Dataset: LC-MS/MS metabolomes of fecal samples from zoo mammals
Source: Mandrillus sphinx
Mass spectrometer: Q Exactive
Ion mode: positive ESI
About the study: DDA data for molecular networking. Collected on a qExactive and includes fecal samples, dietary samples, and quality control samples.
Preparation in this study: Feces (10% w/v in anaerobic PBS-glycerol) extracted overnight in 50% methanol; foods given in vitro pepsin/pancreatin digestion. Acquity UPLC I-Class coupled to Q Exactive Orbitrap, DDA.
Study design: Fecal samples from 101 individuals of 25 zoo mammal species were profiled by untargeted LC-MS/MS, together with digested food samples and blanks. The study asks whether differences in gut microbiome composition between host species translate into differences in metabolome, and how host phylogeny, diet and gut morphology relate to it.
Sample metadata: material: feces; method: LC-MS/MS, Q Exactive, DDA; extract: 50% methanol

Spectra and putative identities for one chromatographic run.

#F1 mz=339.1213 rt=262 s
[107.0490] 5 "C7H7O+", [131.0490] 23 "C9H7O+", [133.0646] 22 "C9H9O+", [145.0647] 25 "C10H9O+", [149.0596] 8 "C9H9O2+", [163.0388] 6 "C9H7O3+", [173.0596] 100 "C11H9O2+", [275.1061] 9 "C19H15O2+ loss of CH2O2 + H2O", [279.1011] 13 "C18H15O3+ loss of C2H4O2", [321.1115] 14 "C20H17O4+ loss of H2O"
Call: Composition C20H19O5+; not identified further. Confidence 1.00.

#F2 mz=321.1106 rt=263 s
[107.0491] 30 "C7H7O+", [131.0491] 61 "C9H7O+", [133.0647] 38 "C9H9O+", [145.0648] 52 "C10H9O+", [163.0389] 16 "C9H7O3+", [173.0597] 100 "C11H9O2+", [275.1063] 85 "C19H15O2+ loss of CH2O2", [277.0857] 23 "C18H13O3+ loss of C2H4O", [279.1010] 22 "C18H15O3+ loss of C2H2O", [321.1118] 56 "C20H17O4+ precursor"
Call: Composition C20H17O4+; not identified further. Confidence 0.99.

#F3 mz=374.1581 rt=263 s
[131.0492] 13 "C9H7O+", [133.0648] 20 "C9H9O+", [145.0648] 11 "C10H9O+", [149.0597] 5 "C9H9O2+", [173.0597] 100 "C11H9O2+", [191.0699] 7 "C11H11O3+", [275.1059] 9 "C19H15O2+ loss of CH9NO4", [279.1012] 16 "C18H15O3+ loss of C2H9NO3", [303.1008] 5 "C20H15O3+ loss of H9NO3", [321.1118] 32 "C20H17O4+ loss of 2 H2O + NH3"
Call: Composition C20H24NO6+; not identified further. Confidence 1.00.

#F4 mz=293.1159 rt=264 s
[107.0491] 16 "C7H7O+", [133.0648] 100 "C9H9O+", [145.0649] 11 "C10H9O+", [149.0596] 13 "C9H9O2+", [157.0649] 5 "C11H9O+", [164.9843] 5, [249.0908] 24, [251.1063] 9, [275.1071] 12 "C19H15O2+ loss of H2O", [293.1136] 7 "C19H17O3+ precursor"
Call: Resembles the [M+H-H2O]+ spectrum of Enterolactone (O=C1OCC(Cc2cccc(O)c2)C1Cc1cccc(O)c1, m/z 281.1172); the precursor differs by +C. Ion formula C19H17O3+. The link is tentative.

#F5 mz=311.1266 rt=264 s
[107.0491] 100 "C7H7O+", [133.0647] 81 "C9H9O+", [145.0646] 9 "C10H9O+", [149.0596] 9 "C9H9O2+", [157.0648] 17 "C11H9O+", [191.0699] 8 "C11H11O3+", [249.0910] 11 "C17H13O2+ loss of C2H6O2", [251.1065] 39 "C17H15O2+ loss of C2H4O2", [265.1241] 7, [293.1154] 6
Call: Composition C19H19O4+; not identified further. Confidence 0.99.

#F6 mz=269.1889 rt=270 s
[81.0699] 6 "C6H9+", [95.0855] 6 "C7H11+", [175.1117] 16 "C12H15O+ loss of C7H10", [189.1272] 6 "C13H17O+ loss of C6H8", [195.1168] 6 "C15H15+ loss of C4H10O", [209.1324] 6 "C16H17+ loss of C3H8O", [213.1273] 5 "C15H17O+ loss of C4H8", [223.1482] 4 "C17H19+ loss of C2H6O", [251.1791] 24 "C19H23+ loss of H2O", [269.1896] 100 "C19H25O+ precursor"
Call: Composition C19H25O+; not identified further. Confidence 1.00.

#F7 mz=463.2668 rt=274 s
[71.0493] 24 "C4H7O+", [99.0440] 100 "C5H7O2+", [113.0597] 14 "C6H9O2+", [121.1010] 13 "C9H13+", [133.1011] 14 "C10H13+", [139.0754] 23 "C8H11O2+", [159.1166] 15 "C12H15+", [173.0958] 11 "C12H13O+", [227.1425] 11 "C16H19O+", [409.2367] 13 "C26H33O4+ loss of 3 H2O"
Call: Composition C26H39O7+; not identified further. Confidence 1.00.

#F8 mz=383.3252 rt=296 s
[70.0652] 26 "C4H8N+", [72.0808] 47 "C4H10N+", [93.0699] 4 "C7H9+", [95.0856] 7 "C7H11+", [107.0855] 5 "C8H11+", [109.1011] 5 "C8H13+", [147.1167] 5 "C11H15+", [255.2107] 12 "C19H27+", [348.2893] 100 "C22H38NO2+ loss of H2O + NH3", [365.3163] 47 "C22H41N2O2+ loss of H2O"
Call: C22H43N2O3+; most likely C22H42N2O3 as [M+H]+. No structure assigned. Confidence 0.94.

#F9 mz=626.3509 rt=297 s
[76.0393] 16 "C2H6NO2+", [135.1169] 7 "C10H15+", [158.0819] 7 "C7H12NO3+", [203.1438] 6 "C14H19O+", [211.1487] 5 "C16H19+", [215.1784] 13 "C16H23+", [229.1599] 8, [321.2574] 28 "C24H33+", [339.2676] 47 "C24H35O+", [414.2999] 100 "C26H40NO3+"
Call: C32H52NO11+; most likely C32H51NO11 as [M+H]+. No structure assigned. Confidence 0.95.
Ranked candidates for C32H51NO11 [M+H]+: 17% Glycochenodeoxycholic acid 3-glucuronide, CC(CCC(=O)NCC(=O)O)C1CCC2C3C(O)CC4CC(OC5OC(C(=O)O)C(O)C(O)C5O)CCC4(C)C3CCC12C | 12% CC(CCC(=O)NCC(=O)O)C1CCC2C3CCC4CC(OC5OC(C(=O)O)C(O)C(O)C5O)CCC4(C)C3CC(O)C12C (in silico) | 71% none of these

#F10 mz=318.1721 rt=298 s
[212.1466] 21 "C12H22NS+", [254.1567] 2, [258.1520] 100 "C13H24NO2S+ loss of C2H4O2", [272.1674] 24 "C14H26NO2S+ loss of CH2O2", [318.1729] 11 "C15H28NO4S+ precursor"
Call: C15H28NO4S+; most likely C15H27NO4S as [M+H]+. No structure assigned. Class: Carboxylic acids and derivatives. Confidence 0.82.

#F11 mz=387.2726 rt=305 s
[71.0856] 12 "C5H11+", [95.0853] 12 "C7H11+", [99.0802] 22 "C6H11O+", [109.1012] 17 "C8H13+", [125.0959] 12 "C8H13O+", [135.1168] 16 "C10H15+", [151.1117] 15 "C10H15O+", [277.2155] 94 "C18H29O2+", [287.1466] 24, [295.2265] 100 "C18H31O3+ loss of C3H8O3"
Call: C21H39O6+; most likely C21H38O6 as [M+H]+. No structure assigned. Confidence 0.93.

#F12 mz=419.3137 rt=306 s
[95.0856] 59 "C7H11+", [145.1008] 60 "C11H13+", [159.1167] 47 "C12H15+", [187.1478] 37 "C14H19+", [239.1786] 48, [251.1789] 100, [283.2049] 40, [347.2728] 66 "C26H35+ loss of H8O4", [365.2837] 90 "C26H37O+ loss of 3 H2O", [383.2930] 95 "C26H39O2+ loss of 2 H2O"
Call: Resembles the [M+H-H2O]+ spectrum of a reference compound (CC(CCC(O)CCO)C1CCC2C3C(O)CC4CC(O)CCC4(C)C3CC(O)C12C, m/z 421.3312); the precursor differs by -H2. Ion formula C26H43O4+. The formula is firmer than the structure.

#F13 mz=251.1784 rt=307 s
[115.0864] 5, [167.0853] 13 "C13H11+ loss of C6H12", [181.1009] 3, [195.0720] 4, [208.1241] 7, [209.1323] 89 "C16H17+ loss of C3H6", [221.0874] 4, [251.1794] 100 "C19H23+ precursor"
Call: Composition C19H23+; not identified further. Confidence 1.00.

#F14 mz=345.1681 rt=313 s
[129.0544] 11 "C6H9O3+", [177.0543] 5 "C10H9O3+", [217.0857] 100 "C13H13O3+", [219.0906] 6, [229.0857] 6 "C14H13O3+", [237.1011] 2, [243.1017] 8 "C15H15O3+", [253.1581] 7 "C18H21O+ loss of C2H4O4", [299.1631] 16 "C19H23O3+ loss of CH2O2", [345.1690] 25 "C20H25O5+ precursor"
Call: Composition C20H25O5+; not identified further. Class: Prenol lipids. Confidence 1.00.

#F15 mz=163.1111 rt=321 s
[82.0137] 9, [100.0243] 46, [105.0334] 46 "C7H5O+ loss of C4H10", [107.0490] 100 "C7H7O+ loss of C4H8", [118.0348] 14, [121.0944] 8, [121.9578] 57, [135.0803] 81 "C9H11O+ loss of C2H4", [139.9682] 9, [163.1116] 62 "C11H15O+ precursor"
Call: Composition C11H15O+; not identified further. May be an in-source fragment. Confidence 1.00.

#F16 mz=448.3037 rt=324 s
[145.1011] 28 "C11H13+", [149.1324] 12 "C11H17+", [199.1479] 6 "C15H19+", [215.1793] 8 "C16H23+", [245.1533] 6 "C16H21O2+", [309.2571] 100 "C23H33+", [319.2414] 11 "C24H31+", [337.2520] 26 "C24H33O+", [355.2625] 42 "C24H35O2+ loss of C2H7NO3", [412.2841] 7 "C26H38NO3+ loss of 2 H2O"
Call: Composition C26H42NO5+; not identified further. Confidence 1.00.

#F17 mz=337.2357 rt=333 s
[81.0699] 32, [95.0854] 40, [121.1011] 54 "C9H13+", [135.1166] 33 "C10H15+", [139.1114] 35 "C9H15O+", [149.1325] 43 "C11H17+", [193.1222] 29 "C12H17O2+", [255.2104] 78 "C19H27+ loss of CH6O4", [273.2211] 100 "C19H29O+ loss of CH2O2 + H2O", [337.2356] 38 "C20H33O4+ precursor"
Call: Level 3: related to the [M+H]+ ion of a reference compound, C=CC1(C)CC(O)C2(CCC3C(C)(C(=O)O)CCCC3(C)C2=O)C1, with +H2 (+2.0157 Da). Ion C20H33O4+, neutral C20H32O4. The formula is firmer than the structure.

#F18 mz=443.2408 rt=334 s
[81.0336] 25 "C5H5O+", [95.0491] 100 "C6H7O+", [95.0856] 23 "C7H11+", [99.0442] 29 "C5H7O2+", [107.0857] 23 "C8H11+", [121.1011] 13 "C9H13+", [133.1009] 11 "C10H13+", [149.0957] 40 "C10H13O+", [361.2159] 13 "C25H29O2+ loss of CH6O4", [389.2112] 30 "C26H29O3+ loss of 3 H2O"
Call: Composition C26H35O6+; not identified further. Confidence 1.00.

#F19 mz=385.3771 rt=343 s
[86.0964] 43 "C5H12N+", [103.1230] 7 "C5H15N2+", [350.3412] 25 "C23H44NO+ loss of H2O + NH3", [367.3679] 100 "C23H47N2O+ loss of H2O", [385.3784] 8 "C23H49N2O2+ precursor"
Call: C23H49N2O2+; most likely C23H48N2O2 as [M+H]+. No structure assigned. Class: Fatty Acyls. Confidence 0.99.
Ranked candidates for C23H48N2O2 [M+H]+: 6% CCCCCCC(O)CCCCCCCCCCC(=O)NCCCCCN (in silico) | 3% CCCCCCCCC(O)CCCCCCCCC(=O)NCCCCCN (in silico) | 3% CCCCCCCCCCCC(O)CCCCCC(=O)NCCCCCN (in silico) | 3% CCCCCCCCCC(O)CCCCCCCC(=O)NCCCCCN (in silico) | 85% none of these

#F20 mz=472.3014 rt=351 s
[107.0856] 1 "C8H11+", [109.1007] 1 "C8H13+", [201.1633] 1 "C15H21+", [205.1595] 1 "C14H21O+", [382.3186] 5, [383.3215] 1, [397.2709] 10 "C24H38NaO3+ loss of C2H5NO2", [400.3290] 1, [454.2926] 13 "C26H41NNaO4+ loss of H2O", [472.3029] 100 "C26H43NNaO5+ precursor"
Call: Glycoursodeoxycholic acid, CC(CCC(=O)NCC(=O)O)C1CCC2C3C(O)CC4CC(O)CCC4(C)C3CCC12C or a close isomer (C26H43NO5, [M+Na]+). Confidence 0.95.
Ranked candidates for C26H43NO5 [M+Na]+: 30% glycodeoxycholic acid, CC(CCC(=O)NCC(=O)O)C1CCC2C3CCC4CC(O)CCC4(C)C3CC(O)C12C | 8% Glycohyodeoxycholic acid, CC(CCC(=O)NCC(=O)O)C1CCC2C3CC(O)C4CC(O)CCC4(C)C3CCC12C | 4% CC(CCC(=O)NCC(=O)O)C1CCC2C3C(O)CC4CCCCC4(C)C3CC(O)C12C (in silico) | 3% Glycoursodeoxycholic acid, CC(CCC(=O)NCC(=O)O)C1CCC2C3C(O)CC4CC(O)CCC4(C)C3CCC12C | 55% none of these

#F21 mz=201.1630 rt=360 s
[95.0856] 5 "C7H11+", [107.0855] 5 "C8H11+ loss of C7H10", [115.0865] 6, [117.9595] 7, [119.0856] 21 "C9H11+ loss of C6H10", [128.9506] 6, [131.0855] 17 "C10H11+ loss of C5H10", [145.1011] 8 "C11H13+ loss of C4H8", [161.0294] 16, [201.1636] 100 "C15H21+ precursor"
Call: Composition C15H21+; not identified further. Confidence 0.98.

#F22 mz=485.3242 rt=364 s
[107.0855] 50 "C8H11+", [119.0854] 23 "C9H11+", [133.1012] 17 "C10H13+", [161.1328] 43 "C12H17+", [179.1430] 18 "C12H19O+", [187.1481] 59 "C14H19+", [367.2636] 26 "C25H35O2+", [421.3096] 71 "C29H41O2+ loss of CH2O2 + H2O", [439.3229] 21, [441.2991] 100 "C28H41O4+ loss of C2H4O"
Call: Composition C30H45O5+; not identified further. Confidence 1.00.

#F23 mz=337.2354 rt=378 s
[121.1011] 19 "C9H13+", [135.1167] 42 "C10H15+", [149.1325] 32 "C11H17+", [161.1324] 16 "C12H17+", [255.2100] 21 "C19H27+ loss of CH6O4", [273.2210] 39 "C19H29O+ loss of CH2O2 + H2O", [283.2050] 15, [291.2315] 100 "C19H31O2+ loss of CH2O2", [301.2158] 67 "C20H29O2+ loss of 2 H2O", [337.2326] 52
Call: Formula C20H32O4, ion [M+H]+. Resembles Dihydroagathic acid (C=C1CCC2C(C)(C(=O)O)CCCC2(C)C1CCC(C)CC(=O)O) but not peak for peak; possibly an isomer.

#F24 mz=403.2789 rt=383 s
[60.0448] 9 "C2H6NO+", [106.0498] 34 "C3H8NO3+", [116.0341] 4 "C4H6NO3+", [145.0608] 100 "C5H9N2O3+", [171.1380] 9 "C10H19O2+", [223.2059] 27 "C15H27O+", [252.2319] 10 "C16H30NO+", [283.2636] 3, [298.2373] 4, [367.2598] 8 "C20H35N2O4+ loss of 2 H2O"
Call: C20H39N2O6+; most likely C20H38N2O6 as [M+H]+. No structure assigned. Confidence 0.97.
Ranked candidates for C20H38N2O6 [M+H]+: 12% CC(C)CCCCCCCCCC(O)CC(=O)NCC(=O)NC(CO)C(=O)O (in silico) | 6% CCCCCCCCCCCCC(O)CC(=O)NCC(=O)NC(CO)C(=O)O (in silico) | 82% none of these

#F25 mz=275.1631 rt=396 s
[97.0647] 13 "C6H9O+", [115.0866] 10, [147.0804] 13 "C10H11O+", [161.0295] 11, [169.1014] 10 "C13H13+", [171.1167] 29 "C13H15+", [211.1486] 24 "C16H19+ loss of CH2O2 + H2O", [229.1588] 62 "C16H21O+ loss of CH2O2", [229.1951] 13, [275.1638] 100 "C17H23O3+ precursor"
Call: Composition C17H23O3+; not identified further. Confidence 1.00.

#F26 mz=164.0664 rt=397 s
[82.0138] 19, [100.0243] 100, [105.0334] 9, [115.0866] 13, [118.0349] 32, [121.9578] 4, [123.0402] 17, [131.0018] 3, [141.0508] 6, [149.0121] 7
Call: No annotation.

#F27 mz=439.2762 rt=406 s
[110.0212] 4 "C3H5NNaO2+", [128.0318] 35 "C3H7NNaO3+", [140.0318] 2 "C4H7NNaO3+", [227.0642] 3 "C7H12N2NaO5+", [334.2345] 4 "C18H33NNaO3+", [352.2455] 49 "C18H35NNaO4+ loss of C3H5NO2", [357.1455] 4, [377.2758] 3, [421.2668] 17 "C21H38N2NaO5+ loss of H2O", [439.2774] 100 "C21H40N2NaO6+ precursor"
Call: C21H40N2NaO6+; most likely C21H40N2O6 as [M+Na]+. No structure assigned. Class: Carboxylic acids and derivatives. Confidence 0.99.
Ranked candidates for C21H40N2O6 [M+Na]+: 7% CCCCCCCCCCCCCC(O)CC(=O)NCC(=O)NC(CO)C(=O)O (in silico) | 5% CC(C)CCCCCCCCCCC(O)CC(=O)NCC(=O)NC(CO)C(=O)O (in silico) | 88% none of these

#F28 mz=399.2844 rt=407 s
[109.1014] 3, [116.0343] 11 "C4H6NO3+", [121.1010] 2, [145.0607] 100 "C5H9N2O3+", [296.2945] 55 "C19H38NO+", [381.2743] 4
Call: Composition C21H39N2O5+; not identified further. Confidence 0.92.

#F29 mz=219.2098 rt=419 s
[95.0854] 26 "C7H11+", [107.0855] 32 "C8H11+", [109.1012] 20 "C8H13+", [121.1012] 53 "C9H13+ loss of C7H14", [135.1168] 53 "C10H15+ loss of C6H12", [137.9227] 21, [149.1325] 39 "C11H17+ loss of C5H10", [155.9335] 39, [163.1478] 28 "C12H19+ loss of C4H8", [219.2104] 100 "C16H27+ precursor"
Call: Composition C16H27+; not identified further. Confidence 0.99.

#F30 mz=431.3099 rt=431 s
[60.0447] 9 "C2H6NO+", [106.0498] 36 "C3H8NO3+", [116.0341] 7 "C4H6NO3+", [145.0607] 100 "C5H9N2O3+", [163.0714] 7 "C5H11N2O4+", [251.2368] 26 "C17H31O+", [280.2633] 10 "C18H34NO+", [311.2942] 60 "C20H39O2+", [312.2979] 19, [395.2907] 5 "C22H39N2O4+ loss of 2 H2O"
Call: C22H43N2O6+; most likely C22H42N2O6 as [M+H]+. No structure assigned. Confidence 0.95.
Ranked candidates for C22H42N2O6 [M+H]+: 30% N-3-hydroxy-13-methyl-hexadecanoyl glycyl-serine, CC(C)CCCCCCCCCCCC(O)CC(=O)NCC(=O)NC(CO)C(=O)O | 7% CCCC(C)CCCCCCCCCC(O)CC(=O)NCC(=O)NC(CO)C(=O)O | 5% CCCCCCCCCCCCCCC(O)CC(=O)NCC(=O)NC(CO)C(=O)O (in silico) | 58% none of these
